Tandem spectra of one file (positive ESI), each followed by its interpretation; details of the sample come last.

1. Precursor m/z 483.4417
57.0708	100	C4H9+
59.0611	33
71.0863	99	C5H11+
74.0609	27
85.1019	80	C6H13+
101.0602	47	C5H9O2+
111.0447	52	C6H7O2+
129.0551	63	C6H9O3+
147.0654	60	C6H11O4+
297.2433	39	C18H33O3+ (C12H26O lost)
Call: Likely formula C30H58O4 ([M+H]+, ion C30H59O4+). RT = 8.7 min.
Chance of each structure for C30H58O4 [M+H]+: bis(10-methylundecyl) hexanedioate, CC(C)CCCCCCCCCOC(=O)CCCCC(=O)OCCCCCCCCCC(C)C: 24% | didodecyl hexanedioate, CCCCCCCCCCCCOC(=O)CCCCC(=O)OCCCCCCCCCCCC: 9% | bis(2-ethyldecyl) hexanedioate, CCCCCCCCC(CC)COC(=O)CCCCC(=O)OCC(CC)CCCCCCCC: 5% | bis(2-butyloctyl) hexanedioate, CCCCCCC(CCCC)COC(=O)CCCCC(=O)OCC(CCCC)CCCCCC: 4% | something else: 58%

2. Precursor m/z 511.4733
57.0708	75	C4H9+
59.0613	36
71.0864	100	C5H11+
85.1020	60	C6H13+
101.0604	40	C5H9O2+
111.0446	35	C6H7O2+
129.0551	41	C6H9O3+
147.0656	35	C6H11O4+
469.3299	47
470.3343	45
Call: Ion formula C32H63O4+; adduct and structure open. RT = 8.8 min

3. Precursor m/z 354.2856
59.0501	21	C3H7O+
87.0448	11	C4H7O2+
101.0967	3
103.0760	100	C5H11O2+
104.0793	4
119.0708	4
163.1331	3
175.1331	7	C9H19O3+ (C8H21NO3 lost)
Call: Likely formula C17H36O6 ([M+NH4]+, ion C17H40NO6+). Likely class: Organooxygen compounds. RT = 8.8 min.
Chance of each structure for C17H36O6 [M+NH4]+: CCCCOCCOCCOCOCCOCCOCCCC: 42% | something else: 58%

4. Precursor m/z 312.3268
57.0707	12	C4H9+
59.0501	3	C3H7O+
60.0452	16	C2H6NO+
71.0862	3	C5H11+
73.0289	4
88.1128	3	C5H14N+
91.9308	11
103.0758	9
252.7639	2
312.3269	100	precursor
Call: Likely formula C20H41NO ([M+H]+, ion C20H42NO+). RT = 8.8 min.
Chance of each structure for C20H41NO [M+H]+: N-octadecylacetamide, CCCCCCCCCCCCCCCCCCNC(C)=O: 53% | something else: 47%

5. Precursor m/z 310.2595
57.0707	8	C4H9+
59.0501	40	C3H7O+
87.0450	12	C4H7O2+
91.9285	9
101.0967	6	C6H13O+
103.0760	100	C5H11O2+
131.1071	18	C7H15O2+ (C8H21NO3 lost)
175.1334	8
209.1178	9
237.1117	5
Call: Likely formula C15H32O5 ([M+NH4]+, ion C15H36NO5+). RT = 8.8 min.
Chance of each structure for C15H32O5 [M+NH4]+: CCCCOCCOCCOCOCCOCCCC (in silico): 19% | something else: 81%

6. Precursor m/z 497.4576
57.0708	80	C4H9+
71.0864	100	C5H11+
85.1020	71	C6H13+
99.1176	13	C7H15+
101.0604	48	C5H9O2+
111.0447	47	C6H7O2+
129.0552	42	C6H9O3+
147.0656	35	C6H11O4+
297.2426	22	C18H33O3+
311.2582	14	C19H35O3+ (C12H26O lost)
Call: Ion formula C31H61O4+; adduct and structure open. Likely class: Fatty Acyls. RT = 8.9 min

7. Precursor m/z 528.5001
57.0708	81	C4H9+
59.0613	39
71.0863	100	C5H11+
85.1020	59	C6H13+
101.0604	42	C5H9O2+
111.0446	38	C6H7O2+
129.0551	52	C6H9O3+
147.0651	32	C6H11O4+
311.2591	54
469.3325	37
Call: Likely formula C32H62O4 ([M+NH4]+, ion C32H66NO4+). RT = 8.9 min.
Chance of each structure for C32H62O4 [M+NH4]+: bis(11-methyldodecyl) hexanedioate, CC(C)CCCCCCCCCCOC(=O)CCCCC(=O)OCCCCCCCCCCC(C)C: 23% | ditridecyl hexanedioate, CCCCCCCCCCCCCOC(=O)CCCCC(=O)OCCCCCCCCCCCCC: 6% | bis(3-butylnonyl) hexanedioate, CCCCCCC(CCCC)CCOC(=O)CCCCC(=O)OCCC(CCCC)CCCCCC: 5% | something else: 66%

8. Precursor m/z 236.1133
91.9274	12
91.9337	28
103.0758	10	C5H11O2+ (C4H7NO4 lost)
113.0604	17	C6H9O2+ (C3H9NO4 lost)
116.9684	19
118.0870	6
118.1231	59
159.0656	100	C7H11O4+ (C2H7NO2 lost)
194.1542	22
196.1711	9
Call: Ion formula C9H18NO6+; adduct and structure open. RT = 8.9 min

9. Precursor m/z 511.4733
57.0708	77	C4H9+
71.0864	100	C5H11+
85.1020	63	C6H13+
101.0605	38	C5H9O2+
111.0446	37	C6H7O2+
129.0550	40	C6H9O3+
147.0654	27	C6H11O4+
311.2584	24	C19H35O3+
469.3299	57
470.3337	57
Call: Ion formula C32H63O4+; adduct and structure open. RT = 8.9 min

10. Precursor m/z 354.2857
59.0501	21	C3H7O+
87.0448	11	C4H7O2+
101.0967	3
103.0760	100	C5H11O2+
104.0792	4
119.0707	4
163.1331	3
175.1331	7	C9H19O3+ (C8H21NO3 lost)
Call: Likely formula C17H36O6 ([M+NH4]+, ion C17H40NO6+). RT = 8.9 min.
Chance of each structure for C17H36O6 [M+NH4]+: CCCCOCCOCCOCOCCOCCOCCCC: 42% | something else: 58%

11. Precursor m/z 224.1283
58.0661	13	C3H8N+ (C9H10O3 lost)
60.0818	11	C3H10N+ (C9H8O3 lost)
79.0551	15	C6H7+ (C6H11NO3 lost)
88.1128	7	C5H14N+ (C7H4O3 lost)
93.0706	46	C7H9+ (C5H9NO3 lost)
102.1285	35
121.0653	25	C8H9O+ (C4H9NO2 lost)
149.0236	17
165.0549	42	C9H9O3+ (C3H9N lost)
224.1286	100	precursor
Call: Ion formula C12H18NO3+; adduct and structure open. RT = 8.9 min

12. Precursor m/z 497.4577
57.0709	88	C4H9+
59.0613	18
71.0864	100	C5H11+
85.1020	76	C6H13+
91.9293	14
101.0604	52	C5H9O2+
111.0447	42	C6H7O2+
129.0552	46	C6H9O3+
147.0657	40	C6H11O4+
297.2433	25	C18H33O3+
Call: Ion formula C31H61O4+; adduct and structure open. Likely class: Fatty Acyls. RT = 9.0 min

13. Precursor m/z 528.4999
57.0708	74	C4H9+
71.0864	100	C5H11+
85.1019	66	C6H13+
91.9300	33
101.0603	42	C5H9O2+
102.1282	33
111.0444	39	C6H7O2+
129.0551	41	C6H9O3+
147.0657	30	C6H11O4+
311.2589	45
Call: Ion formula C32H66NO4+; adduct and structure open. Likely class: Fatty Acyls. RT = 9.0 min

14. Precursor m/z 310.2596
57.0706	8	C4H9+
59.0501	37	C3H7O+
87.0448	9	C4H7O2+
91.9298	15
103.0760	100	C5H11O2+
131.1069	18	C7H15O2+ (C8H21NO3 lost)
175.1334	7
209.1184	8
237.1126	4
Call: Likely formula C15H32O5 ([M+NH4]+, ion C15H36NO5+). RT = 9.0 min.
Chance of each structure for C15H32O5 [M+NH4]+: CCCCOCCOCCOCOCCOCCCC (in silico): 19% | something else: 81%

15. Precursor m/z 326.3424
56.0502	1	C3H6N+
57.0708	3	C4H9+
71.0864	2	C5H11+
74.0609	17	C3H8NO+
85.1018	1	C6H13+
284.3316	2	C19H42N+ (C2H2O lost)
326.3423	100	precursor
Call: Likely formula C21H43NO ([M+H]+, ion C21H44NO+). RT = 9.0 min.
Chance of each structure for C21H43NO [M+H]+: N-methyl-N-octadecylacetamide, CCCCCCCCCCCCCCCCCCN(C)C(C)=O: 48% | something else: 52%

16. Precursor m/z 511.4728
57.0708	92	C4H9+
71.0864	100	C5H11+
85.1019	78	C6H13+
101.0604	42	C5H9O2+
111.0445	39	C6H7O2+
129.0550	51	C6H9O3+
147.0654	34	C6H11O4+
311.2584	27	C19H35O3+
469.3302	55
470.3332	50
Call: Ion formula C32H63O4+; adduct and structure open. RT = 9.1 min

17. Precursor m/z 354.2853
59.0501	21	C3H7O+
87.0448	11	C4H7O2+
101.0968	3
103.0760	100	C5H11O2+
104.0793	4
119.0707	4
175.1331	7	C9H19O3+ (C8H21NO3 lost)
Call: Likely formula C17H36O6 ([M+NH4]+, ion C17H40NO6+). RT = 9.1 min.
Chance of each structure for C17H36O6 [M+NH4]+: CCCCOCCOCCOCOCCOCCOCCCC: 42% | something else: 58%

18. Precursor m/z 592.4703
59.0613	6
60.0816	5	C3H10N+
86.0971	21	C5H12N+
88.1128	5	C5H14N+
91.9294	5
104.1076	100	C5H14NO+
125.0002	7	C2H6O4P+
184.0739	17	C5H15NO4P+
470.3298	4
592.4719	39	precursor
Call: Lipid LPC O-24:1 (C32H66NO6P, [M+H]+); chains and positions are not fixed. RT = 9.1 min

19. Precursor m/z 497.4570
57.0708	78	C4H9+
71.0864	100	C5H11+
85.1020	66	C6H13+
99.1175	9	C7H15+
101.0604	46	C5H9O2+
111.0448	43	C6H7O2+
129.0551	42	C6H9O3+
147.0655	36	C6H11O4+
297.2422	19	C18H33O3+
311.2584	14	C19H35O3+ (C12H26O lost)
Call: Ion formula C31H61O4+; adduct and structure open. RT = 9.2 min

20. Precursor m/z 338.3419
59.0612	8
60.0816	4	C3H10N+
69.0706	8	C5H9+
81.0706	3	C6H9+
83.0862	7	C6H11+
86.0608	14	C4H8NO+
91.9340	3
97.1017	7	C7H13+
103.0757	8
338.3423	100	precursor
Call: Likely formula C22H43NO ([M+H]+, ion C22H44NO+). RT = 9.2 min

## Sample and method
Species: Homo sapiens
Mass spectrometer: Q-Exactive
Preparation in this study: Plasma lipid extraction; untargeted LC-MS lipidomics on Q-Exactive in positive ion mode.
Material: plasma
Method: positive mode LC-MS, Q-Exactive
Clinical group: normal control
Title: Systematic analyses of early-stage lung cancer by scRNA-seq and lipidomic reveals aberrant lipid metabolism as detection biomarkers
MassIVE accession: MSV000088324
